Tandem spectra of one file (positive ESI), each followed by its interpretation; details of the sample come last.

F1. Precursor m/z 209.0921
55.018:6 74.024:24[C2H4NO2+] 80.947:8 84.961:13 94.066:100[C6H8N+] 99.008:8[C4H3O3+] 112.965:8 118.067:32 118.921:6 120.026:7 120.043:27 120.956:9 128.048:12 130.958:7 136.077:62[C8H10NO+ (loss of C2H3NO2)] 144.941:8 146.060:81[C9H8NO+ (loss of CH5NO2)] 150.056:8[C8H8NO2+ (loss of C2H5NO)] 172.928:6 174.054:39 177.014:6 192.066:36[C10H10NO3+ (loss of NH3)]
Interpretation: Tentative: Kynurenine (C10H12N2O3, [M+H]+), Nc1ccccc1C(=O)CC(N)C(=O)O, or a close isomer. Elutes at 3.8 min.

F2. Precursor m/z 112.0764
56.012:24[C2H2NO+ (loss of C4H8)] 60.950:36 69.070:100[C5H9+ (loss of HNCO)] 70.065:24[C4H8N+ (loss of C2H2O)] 70.981:22 70.994:4 84.963:19 97.074:14 112.075:20[precursor]
Interpretation: Likely formula C6H9NO ([M+H]+, ion C6H10NO+). (p = 0.91). Elutes at 5.1 min.
Candidates for C6H9NO [M+H]+, with the chance of each: 1-(isocyanatomethyl)-1-methylcyclopropane, CC1(CN=C=O)CC1, p=0.17 | 1-isocyanato-3-methylbut-1-ene, CC(C)C=CN=C=O, p=0.16 | 1-(isocyanatomethyl)-2-methylcyclopropane, CC1CC1CN=C=O, p=0.09 | 1-azabicyclo[2.2.1]heptan-2-one, O=C1CC2CCN1C2, p=0.06 | 1-isocyanato-2-methylcyclobutane, CC1CCC1N=C=O, p=0.05 | none of these, p=0.47

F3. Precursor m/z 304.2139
55.055:8[C4H7+] 60.079:4 80.949:3 85.029:100[C4H5O2+] 97.101:6[C7H13+] 101.115:4 103.041:3 112.075:3 125.096:6[C8H13O+] 136.039:5[C7H6NO2+] 145.050:14[C6H9O4+] 145.104:3 169.087:7 187.023:4 199.092:6 226.075:9 227.129:6[C12H19O4+ (loss of C3H11NO)] 228.129:4 253.831:3 254.098:4 254.924:3 304.214:62[precursor]
Interpretation: CAR 8:0;O, C15H29NO5, [M+H]+; acylcarnitine by its class-specific fragments. The places of the oxygens and of any double bond are not determined. Elutes at 8.5 min.

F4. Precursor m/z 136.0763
65.039:3 81.007:5 91.055:100[C7H7+ (loss of CH3NO)] 98.974:2 107.050:6[C7H7O+ (loss of CH3N)] 108.081:7[C7H10N+ (loss of CO)] 118.066:5[C8H8N+ (loss of H2O)] 119.050:23[C8H7O+ (loss of NH3)] 136.077:39[precursor]
Interpretation: Composition C8H10NO+; not identified further. Possibly formed in the source. (p = 1.00). Elutes at 2.8 min.

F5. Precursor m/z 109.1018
55.054:16[C4H7+ (loss of C4H6)] 59.007:13 65.039:4 67.054:100[C5H7+ (loss of C3H6)] 69.070:8[C5H9+ (loss of C3H4)] 75.001:12 76.998:8 79.015:16 79.054:17[C6H7+ (loss of C2H6)] 81.071:18[C6H9+ (loss of C2H4)] 109.101:30[precursor]
Interpretation: Composition C8H13+; not identified further. (p = 1.00). Elutes at 9.5 min.

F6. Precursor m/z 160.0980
55.054:22[C4H7+] 57.070:100[C4H9+] 60.985:8 73.066:12[C4H9O+ (loss of C3H5NO2)] 74.980:15 76.040:40[C2H6NO2+ (loss of C5H8O)] 78.923:6 81.949:5 84.960:34 85.066:48[C5H9O+ (loss of C2H5NO2)] 96.937:13 100.076:20[C5H10NO+ (loss of C2H4O2)] 100.993:19 111.045:9[C6H7O2+ (loss of CH7NO)] 112.971:13 115.073:10 124.993:7 125.968:5 126.947:13 128.137:9 130.011:12 142.905:5
Interpretation: Composition C7H14NO3+; not identified further. (p = 1.00). Elutes at 5.8 min.
Candidates for C7H13NO3 [M+H]+, with the chance of each: Gly-C5:0, CCCCC(=O)NCC(=O)O, p=0.20 | Isovalerylglycine, CC(C)CC(=O)NCC(=O)O, p=0.10 | 2-methylbutyrylglycine, CCC(C)C(=O)NCC(=O)O, p=0.05 | none of these, p=0.65

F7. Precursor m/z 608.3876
79.053:3 87.046:7 89.060:77[C4H9O2+ (piece *CCOCCO)] 101.060:5[C5H9O2+] 107.047:3 115.077:3 125.097:2 131.073:5 133.062:3 133.087:100[C6H13O3+ (piece *CCOCCOCCO)] 165.093:3 175.096:3 177.114:17 183.118:3 263.165:5[C16H23O3+] 265.178:3 397.246:7 413.178:4 503.299:3 567.791:3 591.359:17[C26H55O14+ (loss of NH3)] 608.384:5[precursor]
Interpretation: Best structure, with high confidence: HO-PEG13-OH, OCCOCCOCCOCCOCCOCCOCCOCCOCCOCCOCCOCCOCCO (C26H54O14, [M+NH4]+). Likely class: Organooxygen compounds. (p = 0.92). Elutes at 9.4 min.
Candidates for C26H54O14 [M+NH4]+, with the chance of each: HO-PEG13-OH, OCCOCCOCCOCCOCCOCCOCCOCCOCCOCCOCCOCCOCCO, p=0.92 | none of these, p=0.08

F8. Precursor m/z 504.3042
73.029:98[C3H5O2+] 87.046:13 89.060:100[C4H9O2+] 90.062:5 91.055:9[C7H7+] 117.054:4 125.058:9 133.087:96[C6H13O3+] 134.179:3 161.121:4 177.112:48 205.109:7 221.137:3 265.166:4 283.178:7 298.102:3 337.187:4 425.000:4 451.000:5 459.126:6 459.287:13 487.276:10[C21H43O12+ (loss of NH3)]
Interpretation: Likely formula C21H42O12 ([M+NH4]+, ion C21H46NO12+). Likely class: Carboxylic acids and derivatives. (p = 0.91). Elutes at 9.1 min.

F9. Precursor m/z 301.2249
57.071:39[C4H9+] 60.056:12 70.065:7[C4H8N+] 98.977:7 99.117:6[C7H15+] 112.090:8 114.107:9 115.083:8 116.066:5 122.095:9 127.113:5 132.101:5[C6H14NO2+] 141.024:7 144.139:5[C8H18NO+] 158.093:35[C6H12N3O2+] 175.120:19[C6H15N4O2+] 227.908:7 241.195:6 242.176:13[C13H24NO3+ (loss of CH5N3)] 254.861:13 284.198:18[C14H26N3O3+ (loss of NH3)] 301.224:100[precursor]
Interpretation: Likely formula C14H28N4O3 ([M+H]+, ion C14H29N4O3+). (p = 0.92). Elutes at 9.2 min.
Candidates for C14H28N4O3 [M+H]+, with the chance of each: 5-(diaminomethylideneamino)-2-(octanoylamino)pentanoic acid, CCCCCCCC(=O)NC(CCCNC(=N)N)C(=O)O (in silico), p=0.12 | none of these, p=0.88

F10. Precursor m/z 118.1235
58.065:4[C3H8N+ (loss of C3H8O)] 72.082:4 86.097:100[C5H12N+ (loss of CH4O)] 90.900:3 100.112:4[C6H14N+ (loss of H2O)] 101.121:12 118.123:26[precursor]
Interpretation: Composition C6H16NO+; not identified further. (p = 1.00). Elutes at 2.5 min.

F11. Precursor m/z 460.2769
73.029:76[C3H5O2+] 87.043:7 89.060:100[C4H9O2+] 117.053:7 133.087:43[C6H13O3+] 134.069:4 161.080:5[C7H13O4+] 175.097:3 177.113:12[C8H17O4+] 219.126:3 221.135:4 241.034:4 241.069:3 265.164:6[C12H25O6+] 321.012:3 360.975:6 372.233:4 379.846:3 397.835:2 415.258:9 443.248:4 444.751:3
Interpretation: Likely formula C19H38O11 ([M+NH4]+, ion C19H42NO11+). Likely class: Carboxylic acids and derivatives. (p = 0.94). Elutes at 8.7 min.
Candidates for C19H38O11 [M+NH4]+, with the chance of each: O=COCCOCCOCCOCCOCCOCCOCCOCCOCCO (in silico), p=0.21 | none of these, p=0.79

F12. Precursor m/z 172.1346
57.070:9[C4H9+] 59.049:6[C3H7O+] 67.054:49[C5H7+] 81.071:9[C6H9+ (loss of C3H9NO2)] 83.086:21[C6H11+ (loss of C3H7NO2)] 84.960:11 95.087:25 97.101:9[C7H13+ (loss of C2H5NO2)] 99.042:2 100.956:9 107.084:3 109.102:100[C8H13+ (loss of CH5NO2)] 118.919:2 119.085:11 120.953:2 124.988:4 137.093:4 155.108:6
Interpretation: Composition C9H18NO2+; not identified further. (p = 1.00). Elutes at 8.5 min.

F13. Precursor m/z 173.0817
71.049:5[C4H7O+] 76.928:2 84.088:3 85.029:100[C4H5O2+ (loss of C4H8O2)] 85.060:3 118.922:9 124.964:15 136.931:14 140.925:4 140.950:3 154.971:3
Interpretation: Composition C8H13O4+; not identified further. (p = 0.95). Elutes at 4.3 min.

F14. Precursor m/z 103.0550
51.023:2 70.981:7 74.933:4 75.002:4 77.039:100[C6H5+ (loss of C2H2)] 77.085:2 84.960:75 103.054:77[precursor]
Interpretation: Composition C8H7+; not identified further. Possibly formed in the source. (p = 0.93). Elutes at 4.1 min.

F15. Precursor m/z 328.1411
58.064:10 69.032:18 87.045:7[C4H7O2+] 97.029:8[C5H5O2+] 120.083:26 127.039:10[C6H7O3+] 128.060:8 143.057:12 145.051:19 156.958:6 160.062:10 166.086:68[C9H12NO2+] 178.087:29[C10H12NO2+] 237.053:10 244.094:9 245.080:7[C14H13O4+ (loss of CH9NO3)] 246.113:27[C14H16NO3+ (loss of CH6O4)] 264.124:67[C14H18NO4+ (loss of CH2O2 + H2O)] 265.125:7 282.137:21 292.118:80[C15H18NO5+ (loss of 2 H2O)] 310.130:100[C15H20NO6+ (loss of H2O)]
Interpretation: Likely formula C15H21NO7 ([M+H]+, ion C15H22NO7+). (p = 0.77). Elutes at 4.3 min.
Candidates for C15H21NO7 [M+H]+, with the chance of each: O=CC(NC(Cc1ccccc1)C(=O)O)C(O)C(O)C(O)CO, p=0.21 | none of these, p=0.79

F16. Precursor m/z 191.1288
57.035:7 73.065:100[C4H9O+] 73.098:2 90.887:3 93.072:6 98.952:3 101.060:78[C5H9O2+ (loss of C4H10O2)] 128.946:7 172.988:7
Interpretation: Likely formula C9H18O4 ([M+H]+, ion C9H19O4+). (p = 0.96). Elutes at 10.0 min.
Candidates for C9H18O4 [M+H]+, with the chance of each: 1-(1-methoxypropan-2-yloxy)propan-2-yl acetate, COCC(C)OCC(C)OC(C)=O, p=0.43 | 2-(1-methoxypropan-2-yloxy)propyl acetate, COCC(C)OC(C)COC(C)=O, p=0.06 | 2-(2-methoxypropoxy)propyl acetate, COC(C)COC(C)COC(C)=O, p=0.04 | none of these, p=0.47

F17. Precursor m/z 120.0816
51.022:1 69.982:2 77.039:11[C6H5+ (loss of C2H5N)] 80.049:2[C5H6N+ (loss of C3H4)] 84.961:2 87.965:1 91.055:5[C7H7+ (loss of CH3N)] 93.070:10[C7H9+ (loss of HCN)] 102.049:3 103.054:44[C8H7+ (loss of NH3)] 120.081:100[precursor]
Interpretation: Composition C8H10N+; not identified further. (p = 1.00). Elutes at 4.1 min.

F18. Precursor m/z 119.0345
55.018:98[C3H3O+ (loss of CH2O2 + H2O)] 58.953:3 62.984:4 68.981:16 72.082:7 73.029:76[C3H5O2+ (loss of CH2O2)] 86.976:7 101.024:100[C4H5O3+ (loss of H2O)] 119.037:4
Interpretation: Likely formula C4H6O4 ([M+H]+, ion C4H7O4+). (p = 0.95). Elutes at 2.8 min.
Candidates for C4H6O4 [M+H]+, with the chance of each: Succinic acid, O=C(O)CCC(=O)O, p=0.34 | none of these, p=0.66

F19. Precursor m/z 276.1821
60.081:40[C3H10N+] 69.072:15 73.063:21 81.034:14[C5H5O+] 84.960:35 85.029:50[C4H5O2+] 97.066:21[C6H9O+] 103.039:18[C4H7O3+] 105.071:12 115.076:47[C6H11O2+] 124.992:13 144.103:34[C7H14NO2+] 180.984:9 197.891:14 198.954:15 199.096:24 200.917:16 212.004:9 212.830:9 226.903:18 259.100:25 276.184:100[precursor]
Interpretation: Fragments are those of a acylcarnitine. Mass fits CAR 6:0;O, C13H25NO5, as [M+H]+. Elutes at 4.0 min.

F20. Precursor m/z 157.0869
55.054:100[C4H7+] 55.077:3 56.051:7 57.034:9[C3H5O+] 69.071:30[C5H9+ (loss of C3H4O3)] 83.086:96[C6H11+ (loss of C2H2O3)] 84.960:6 87.081:9[C5H11O+ (loss of C3H2O2)] 92.948:5 92.975:3 111.079:5
Interpretation: Composition C8H13O3+; not identified further. (p = 1.00). Elutes at 9.1 min.

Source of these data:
Organism or sample type: Mus musculus
MS platform: 6545 Q-TOF LC/MS
Study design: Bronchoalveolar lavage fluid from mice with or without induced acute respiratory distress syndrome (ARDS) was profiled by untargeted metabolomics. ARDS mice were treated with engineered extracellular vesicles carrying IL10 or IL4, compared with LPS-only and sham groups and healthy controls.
Run details: extract: chloroform-methanol-water (1:3:1); material: bronchoalveolar lavage fluid; treatment: sham (no EV treatment); latitude and longitude as deposited: 40.00 N, 83.02 W; health: ARDS model
Dataset: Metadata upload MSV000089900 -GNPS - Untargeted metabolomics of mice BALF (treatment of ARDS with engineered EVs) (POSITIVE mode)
